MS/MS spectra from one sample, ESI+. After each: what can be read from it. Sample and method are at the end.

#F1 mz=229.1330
strong (>30%): 214.108 229.133 [C14H17N2O+ precursor] 213.102 [C13H13N2O+ (CH4 lost)]
medium (5-30%): 185.106 [C12H13N2+ (C2H4O lost)] 130.066 [C9H8N+ (C5H9NO lost)] 215.113 137.070 [C7H9N2O+ (C7H8 lost)] 171.089 132.080 [C9H10N+ (C5H7NO lost)] 159.091 [C10H11N2+ (C4H6O lost)]
Interpretation: The ion is C14H17N2O+. Estimated probability 1.00. It comes off at 5.7 min.

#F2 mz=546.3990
strong (>30%): 247.205 [C17H27O+] 291.231 [C19H31O2+] 121.065 [C8H9O+] 133.086 165.091 [C10H13O2+] 209.118 [C12H17O3+] 248.207 292.230 [C18H30NO2+]
medium (5-30%): 147.079 177.113
Interpretation: The ion is C29H56NO8+. Estimated probability 1.00. It comes off at 7.9 min.

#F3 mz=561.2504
strong (>30%): 303.206 204.138 229.154 140.142 [C9H18N+]
medium (5-30%): 304.208 525.755 441.211 525.257 331.203 394.191
Interpretation: Level 4: C33H34F2N2O4 | [M+H]+. It comes off at 5.9 min.

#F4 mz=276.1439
strong (>30%): 230.138 [C11H20NO4+ (CH2O2 lost)] 212.127 [C11H18NO3+ (CH2O2 + H2O lost)] 112.040 [C5H6NO2+]
medium (5-30%): 128.107 [C7H14NO+] 161.067 258.132 [C12H20NO5+ (H2O lost)] 87.032 143.058 88.039 [C3H6NO2+] 231.142
Interpretation: The ion is C12H22NO6+. Class: Carboxylic acids and derivatives. Estimated probability 1.00. It comes off at 0.4 min.
Possible structures for C12H23NO7 [M+H-H2O]+ (probability): CC(C)CC(NCC(=O)C(O)C(O)C(O)CO)C(=O)O 0.17; CC(C)CC(NC(C=O)C(O)C(O)C(O)CO)C(=O)O 0.16; something else 0.67

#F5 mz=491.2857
strong (>30%): 229.154 [C11H21N2O3+] 136.076 [C8H10NO+]
medium (5-30%): 235.143 230.157
weak (<5%): 137.079
Interpretation: The ion is C25H39N4O6+. Class: Carboxylic acids and derivatives. Estimated probability 0.99. It comes off at 4.3 min.

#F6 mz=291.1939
strong (>30%): 249.183 [C16H25O2+ (C2H2O lost)] 233.152 [C15H21O2+ (C3H6O lost)]
medium (5-30%): 250.189 217.158 [C15H21O+ (C3H6O2 lost)] 249.235 204.111 217.122 [C14H17O2+ (C4H10O lost)] 203.111 91.056 [C7H7+] 251.191
Interpretation: The ion is C18H27O3+. Estimated probability 1.00. It comes off at 7.4 min.
Possible structures (probability): COC(=O)CC(O)c1cc(C(C)(C)C)c(O)c(C(C)(C)C)c1 as [M+H-H2O]+ 0.08; 1-(3,5-ditert-butyl-4-hydroxyphenyl)butane-1,3-dione, CC(=O)CC(=O)c1cc(C(C)(C)C)c(O)c(C(C)(C)C)c1 as [M+H]+ 0.05; something else 0.87

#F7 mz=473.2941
strong (>30%): 215.139 [C10H19N2O3+] 243.133
medium (5-30%): 231.169 [C11H23N2O3+] 86.098 [C5H12N+] 197.128 [C10H17N2O2+] 102.056 [C4H8NO2+] 244.133 [C15H18NO2+] 216.141 129.067 [C5H9N2O2+] 232.170
Interpretation: Ion C22H41N4O7+, likely [M+H]+ of C22H40N4O7; structure open. Estimated probability 0.91. It comes off at 4.4 min.

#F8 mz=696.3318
strong (>30%): 696.331 [C32H47N7NaO9+ precursor]
medium (5-30%): 568.270 651.310 [C31H44N6NaO8+ (CH3NO lost)] 679.298 429.205 569.270 471.227
weak (<5%): 652.311 425.232 314.169
Interpretation: Ion C32H47N7NaO9+, likely [M+Na]+ of C32H47N7O9; structure open. Another ion of the same compound would help confirm this. Estimated probability 0.91. It comes off at 3.7 min.

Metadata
Instrument: maxis
Preparation in this study: Untargeted reversed-phase C18 HRLC-MS/MS on a Bruker maxis instrument.
This injection: run type: medium control; medium: RPMI
Project: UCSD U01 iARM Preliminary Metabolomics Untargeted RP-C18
